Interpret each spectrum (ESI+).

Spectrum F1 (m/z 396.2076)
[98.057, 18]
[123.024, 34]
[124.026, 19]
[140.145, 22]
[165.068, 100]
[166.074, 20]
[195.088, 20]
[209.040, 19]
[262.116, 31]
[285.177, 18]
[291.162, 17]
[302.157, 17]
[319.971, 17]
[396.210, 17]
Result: Spiperone, O=C(CCCN1CCC2(CC1)C(=O)NCN2c1ccccc1)c1ccc(F)cc1; C23H26FN3O2, [M+H]+. No standard was run. Likely class: Organooxygen compounds. Confidence 1.00. Eluted at 238 s.
Annotated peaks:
  165.068 C13H9+
  285.177 C18H22FN2+
  302.157 C18H21FNO2+ (C5H6N2 lost)
  396.210 precursor
Candidates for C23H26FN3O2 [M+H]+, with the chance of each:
  100% Spiperone, O=C(CCCN1CCC2(CC1)C(=O)NCN2c1ccccc1)c1ccc(F)cc1
  0% other

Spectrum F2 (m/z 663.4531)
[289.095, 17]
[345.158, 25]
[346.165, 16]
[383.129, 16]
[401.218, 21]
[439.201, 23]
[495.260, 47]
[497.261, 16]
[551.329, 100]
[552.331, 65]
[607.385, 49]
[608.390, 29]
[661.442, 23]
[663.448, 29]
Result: Ion formula C42H64O4P+; adduct and structure open. Confidence 0.98. Eluted at 477 s.
Annotated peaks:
  289.095 C16H18O3P+
  345.158 C20H26O3P+
  439.201 C26H32O4P+
  495.260 C30H40O4P+
  551.329 C34H48O4P+
  607.385 C38H56O4P+ (C4H8 lost)
  663.448 precursor
Candidates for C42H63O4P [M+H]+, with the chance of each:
  32% Tris(2,4-di-tert-butylphenyl)phosphate, CC(C)(C)c1ccc(OP(=O)(Oc2ccc(C(C)(C)C)cc2C(C)(C)C)Oc2ccc(C(C)(C)C)cc2C(C)(C)C)c(C(C)(C)C)c1
  5% tris(2,6-ditert-butylphenyl) phosphate, CC(C)(C)c1cccc(C(C)(C)C)c1OP(=O)(Oc1c(C(C)(C)C)cccc1C(C)(C)C)Oc1c(C(C)(C)C)cccc1C(C)(C)C
  63% other

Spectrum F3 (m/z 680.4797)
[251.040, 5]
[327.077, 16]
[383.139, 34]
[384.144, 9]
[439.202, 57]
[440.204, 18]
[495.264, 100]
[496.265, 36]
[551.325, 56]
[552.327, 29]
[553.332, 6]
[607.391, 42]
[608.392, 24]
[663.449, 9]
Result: Ion formula C42H67NO4P+; adduct and structure open. Likely class: Organic phosphoric acids and derivatives. Confidence 0.94. Eluted at 501 s.
Annotated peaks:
  383.139 C22H24O4P+
  439.202 C26H32O4P+
  495.264 C30H40O4P+
  551.325 C34H48O4P+
  552.327 C33H47NO4P+
  607.391 C38H56O4P+ (C4H11N lost)
  663.449 C42H64O4P+ (NH3 lost)

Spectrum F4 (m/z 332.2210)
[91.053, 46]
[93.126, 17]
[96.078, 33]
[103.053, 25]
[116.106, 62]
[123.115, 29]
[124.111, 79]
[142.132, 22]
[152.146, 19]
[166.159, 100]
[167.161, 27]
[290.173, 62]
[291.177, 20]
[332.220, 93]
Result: Ion formula C20H30NO3+; adduct and structure open. Likely class: Tropane alkaloids. Confidence 0.99. Eluted at 188 s.
Annotated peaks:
  91.053 C7H7+
  103.053 C8H7+
  116.106 C6H14NO+
  123.115 C9H15+
  124.111 C8H14N+
  166.159 C11H20N+
  290.173 C17H24NO3+ (C3H6 lost)
  332.220 precursor

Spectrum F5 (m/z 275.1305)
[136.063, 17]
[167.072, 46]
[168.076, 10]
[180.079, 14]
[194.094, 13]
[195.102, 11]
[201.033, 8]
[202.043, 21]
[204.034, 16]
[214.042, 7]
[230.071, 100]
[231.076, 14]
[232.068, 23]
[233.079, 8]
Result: chlorpheniramine, CN(C)CCC(c1ccc(Cl)cc1)c1ccccn1; C16H19ClN2, [M+H]+. No standard was run. Likely class: Pyridines and derivatives. Confidence 0.95. Eluted at 187 s.
Annotated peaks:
  202.043 C12H9ClN+ (C4H11N lost)
  230.071 C14H13ClN+ (C2H7N lost)
Candidates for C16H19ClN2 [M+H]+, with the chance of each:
  95% chlorpheniramine, CN(C)CCC(c1ccc(Cl)cc1)c1ccccn1
  5% other

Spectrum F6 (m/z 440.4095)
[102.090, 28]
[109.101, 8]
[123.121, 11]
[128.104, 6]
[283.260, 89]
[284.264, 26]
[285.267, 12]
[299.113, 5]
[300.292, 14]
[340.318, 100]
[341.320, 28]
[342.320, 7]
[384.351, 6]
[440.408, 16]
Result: Likely formula C27H53NO3 ([M+H]+, ion C27H54NO3+). Likely class: Fatty Acyls. Confidence 0.94. Eluted at 359 s.
Annotated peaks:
  102.090 C5H12NO+
  109.101 C8H13+
  283.260 C18H35O2+
  300.292 C18H38NO2+
  340.318 C21H42NO2+
  440.408 precursor
Candidates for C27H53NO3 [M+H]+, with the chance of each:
  21% CCCCCCCCCCCCCCCC(=O)OCCN1C(C)(C)CC(O)CC1(C)C (in silico)
  79% other

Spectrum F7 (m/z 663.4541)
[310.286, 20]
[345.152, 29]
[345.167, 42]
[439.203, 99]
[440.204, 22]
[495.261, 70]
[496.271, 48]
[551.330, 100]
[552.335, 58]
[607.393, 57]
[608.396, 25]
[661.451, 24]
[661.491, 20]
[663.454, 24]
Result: Ion formula C42H64O4P+; adduct and structure open. Confidence 0.99. Eluted at 480 s.
Annotated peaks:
  439.203 C26H32O4P+
  495.261 C30H40O4P+
  551.330 C34H48O4P+
  607.393 C38H56O4P+ (C4H8 lost)
  663.454 precursor
Candidates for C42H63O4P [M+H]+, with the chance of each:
  22% Tris(2,4-di-tert-butylphenyl)phosphate, CC(C)(C)c1ccc(OP(=O)(Oc2ccc(C(C)(C)C)cc2C(C)(C)C)Oc2ccc(C(C)(C)C)cc2C(C)(C)C)c(C(C)(C)C)c1
  4% CC(C)(C)c1cc(OP(=O)(Oc2ccc(C(C)(C)C)cc2C(C)(C)C)Oc2ccc(C(C)(C)C)cc2C(C)(C)C)cc(C(C)(C)C)c1
  4% tris(2,6-ditert-butylphenyl) phosphate, CC(C)(C)c1cccc(C(C)(C)C)c1OP(=O)(Oc1c(C(C)(C)C)cccc1C(C)(C)C)Oc1c(C(C)(C)C)cccc1C(C)(C)C
  3% tris(2,5-ditert-butylphenyl) phosphate, CC(C)(C)c1ccc(C(C)(C)C)c(OP(=O)(Oc2cc(C(C)(C)C)ccc2C(C)(C)C)Oc2cc(C(C)(C)C)ccc2C(C)(C)C)c1
  67% other

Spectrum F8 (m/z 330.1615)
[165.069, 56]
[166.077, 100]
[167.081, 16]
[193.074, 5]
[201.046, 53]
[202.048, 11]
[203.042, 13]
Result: Ion formula C20H25ClNO+; adduct and structure open. Likely class: Benzene and substituted derivatives. Confidence 0.98. Eluted at 244 s.
Annotated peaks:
  165.069 C13H9+
  201.046 C13H10Cl+

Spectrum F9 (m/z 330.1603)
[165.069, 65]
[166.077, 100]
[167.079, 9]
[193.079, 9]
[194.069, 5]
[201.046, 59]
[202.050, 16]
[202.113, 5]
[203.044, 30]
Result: Ion formula C20H25ClNO+; adduct and structure open. Likely class: Benzene and substituted derivatives. Confidence 0.98. Eluted at 242 s.
Annotated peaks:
  165.069 C13H9+
  193.079 C12H14Cl+
  201.046 C13H10Cl+

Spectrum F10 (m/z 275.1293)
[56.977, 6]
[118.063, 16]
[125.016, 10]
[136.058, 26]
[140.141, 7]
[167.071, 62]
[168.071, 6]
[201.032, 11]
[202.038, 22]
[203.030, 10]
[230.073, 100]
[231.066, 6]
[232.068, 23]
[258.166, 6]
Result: chlorpheniramine, CN(C)CCC(c1ccc(Cl)cc1)c1ccccn1; C16H19ClN2, [M+H]+. No standard was run. Likely class: Pyridines and derivatives. Confidence 0.93. Eluted at 188 s.
Annotated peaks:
  125.016 C7H6Cl+ chlorobenzyl
  230.073 C14H13ClN+ (C2H7N lost)
  231.066 C13H12ClN2+ (C3H8 lost)
Candidates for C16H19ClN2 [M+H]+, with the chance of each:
  93% chlorpheniramine, CN(C)CCC(c1ccc(Cl)cc1)c1ccccn1
  7% other

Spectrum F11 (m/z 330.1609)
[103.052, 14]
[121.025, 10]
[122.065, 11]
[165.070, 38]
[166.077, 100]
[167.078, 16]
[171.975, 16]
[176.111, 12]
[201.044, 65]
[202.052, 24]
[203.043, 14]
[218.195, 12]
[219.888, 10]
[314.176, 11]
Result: Ion formula C20H25ClNO+; adduct and structure open. Likely class: Benzene and substituted derivatives. Confidence 0.97. Eluted at 229 s.
Annotated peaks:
  165.070 C13H9+
  201.044 C13H10Cl+

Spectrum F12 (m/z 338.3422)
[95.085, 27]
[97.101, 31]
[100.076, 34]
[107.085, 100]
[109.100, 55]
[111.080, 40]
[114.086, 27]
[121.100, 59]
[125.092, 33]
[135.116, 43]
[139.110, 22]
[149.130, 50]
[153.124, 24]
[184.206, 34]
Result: Ion formula C22H44NO+; adduct and structure open. Confidence 0.94. Eluted at 498 s.
Annotated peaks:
  95.085 C7H11+
  97.101 C7H13+
  100.076 C5H10NO+
  107.085 C8H11+
  109.100 C8H13+
  111.080 C7H11O+
  121.100 C9H13+
  135.116 C10H15+
  139.110 C9H15O+
  184.206 C12H26N+

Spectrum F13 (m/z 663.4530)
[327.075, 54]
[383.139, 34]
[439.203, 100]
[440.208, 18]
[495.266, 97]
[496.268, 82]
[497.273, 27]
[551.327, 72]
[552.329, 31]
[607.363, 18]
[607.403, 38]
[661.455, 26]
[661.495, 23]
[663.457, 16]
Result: Ion formula C42H64O4P+; adduct and structure open. Confidence 0.97. Eluted at 518 s.
Annotated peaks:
  327.075 C18H16O4P+
  383.139 C22H24O4P+
  439.203 C26H32O4P+
  495.266 C30H40O4P+
  551.327 C34H48O4P+
  663.457 precursor
Candidates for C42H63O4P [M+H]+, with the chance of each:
  20% Tris(2,4-di-tert-butylphenyl)phosphate, CC(C)(C)c1ccc(OP(=O)(Oc2ccc(C(C)(C)C)cc2C(C)(C)C)Oc2ccc(C(C)(C)C)cc2C(C)(C)C)c(C(C)(C)C)c1
  80% other

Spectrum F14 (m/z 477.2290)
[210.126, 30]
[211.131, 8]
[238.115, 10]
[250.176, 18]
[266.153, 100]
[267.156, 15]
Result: Loperamide, CN(C)C(=O)C(CCN1CCC(O)(c2ccc(Cl)cc2)CC1)(c1ccccc1)c1ccccc1; C29H33ClN2O2, [M+H]+. No standard was run. Likely class: Benzene and substituted derivatives. Confidence 0.95. Eluted at 276 s.
Annotated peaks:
  266.153 C18H20NO+
Candidates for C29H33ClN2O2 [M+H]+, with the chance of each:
  95% Loperamide, CN(C)C(=O)C(CCN1CCC(O)(c2ccc(Cl)cc2)CC1)(c1ccccc1)c1ccccc1
  5% other

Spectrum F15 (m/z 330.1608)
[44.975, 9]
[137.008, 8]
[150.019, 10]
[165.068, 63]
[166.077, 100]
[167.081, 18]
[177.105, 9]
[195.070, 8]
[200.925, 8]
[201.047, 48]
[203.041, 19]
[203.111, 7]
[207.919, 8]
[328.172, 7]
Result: Ion formula C20H25ClNO+; adduct and structure open. Likely class: Benzene and substituted derivatives. Confidence 0.98. Eluted at 230 s.
Annotated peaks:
  165.068 C13H9+
  177.105 C9H18ClO+
  201.047 C13H10Cl+

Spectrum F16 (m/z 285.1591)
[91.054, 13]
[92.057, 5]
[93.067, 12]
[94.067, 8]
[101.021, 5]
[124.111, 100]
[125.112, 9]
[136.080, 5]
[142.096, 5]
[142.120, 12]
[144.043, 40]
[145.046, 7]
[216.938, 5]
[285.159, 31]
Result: Likely formula C17H20N2O2 ([M+H]+, ion C17H21N2O2+). Likely class: Indoles and derivatives. Confidence 0.92. Eluted at 204 s.
Annotated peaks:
  91.054 C7H7+
  93.067 C2H9N2O2+
  124.111 C8H14N+
  144.043 C9H6NO+
  285.159 precursor
Candidates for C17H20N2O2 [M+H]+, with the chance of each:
  48% CN1C2CCC1CC(OC(=O)C1C=Nc3ccccc31)C2
  20% tropisetron, CN1C2CCC1CC(OC(=O)c1c[nH]c3ccccc13)C2
  4% CN1C2CCCC1(OC(=O)c1c[nH]c3ccccc13)CC2
  28% other

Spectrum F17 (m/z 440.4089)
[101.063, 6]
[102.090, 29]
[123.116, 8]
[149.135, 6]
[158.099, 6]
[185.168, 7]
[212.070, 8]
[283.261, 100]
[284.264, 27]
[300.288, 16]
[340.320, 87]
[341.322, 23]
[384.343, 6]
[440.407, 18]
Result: Likely formula C27H53NO3 ([M+H]+, ion C27H54NO3+). Likely class: Fatty Acyls. Confidence 0.91. Eluted at 360 s.
Annotated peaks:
  102.090 C5H12NO+
  123.116 C9H15+
  283.261 C18H35O2+
  300.288 C18H38NO2+
  340.320 C21H42NO2+
  384.343 C23H46NO3+ (C4H8 lost)
  440.407 precursor
Candidates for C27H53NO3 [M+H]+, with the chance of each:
  21% CCCCCCCCCCCCCCCC(=O)OCCN1C(C)(C)CC(O)CC1(C)C (in silico)
  79% other

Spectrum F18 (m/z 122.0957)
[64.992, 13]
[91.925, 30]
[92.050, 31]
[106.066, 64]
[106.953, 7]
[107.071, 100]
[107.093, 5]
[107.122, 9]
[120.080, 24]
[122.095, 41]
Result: Likely formula C8H11N ([M+H]+, ion C8H12N+). Confidence 0.90. Eluted at 484 s.
Annotated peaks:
  92.050 C6H6N+ (C2H6 lost)
  106.066 C7H8N+ (CH4 lost)
  122.095 precursor

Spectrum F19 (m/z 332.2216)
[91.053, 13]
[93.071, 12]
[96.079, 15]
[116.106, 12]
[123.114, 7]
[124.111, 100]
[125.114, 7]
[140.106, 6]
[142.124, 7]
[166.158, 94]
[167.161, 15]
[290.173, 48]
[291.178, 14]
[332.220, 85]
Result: Likely formula C20H30NO3 ([M]+, ion C20H30NO3+). Likely class: Tropane alkaloids. Confidence 0.96. Eluted at 191 s.
Annotated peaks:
  91.053 C7H7+
  93.071 C7H9+
  96.079 C6H10N+
  116.106 C6H14NO+
  124.111 C8H14N+
  140.106 C8H14NO+
  166.158 C11H20N+
  290.173 C17H24NO3+ (C3H6 lost)
  332.220 precursor

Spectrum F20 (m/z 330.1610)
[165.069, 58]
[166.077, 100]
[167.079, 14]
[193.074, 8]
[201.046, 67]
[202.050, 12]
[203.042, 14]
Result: Ion formula C20H25ClNO+; adduct and structure open. Likely class: Benzene and substituted derivatives. Confidence 0.98. Eluted at 251 s.
Annotated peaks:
  165.069 C13H9+
  201.046 C13H10Cl+

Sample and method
Acquired on: maXis
Extract: methanol
Dose: 10 µM
Run type: standard
Study: NIH Pharmacologically Active Library
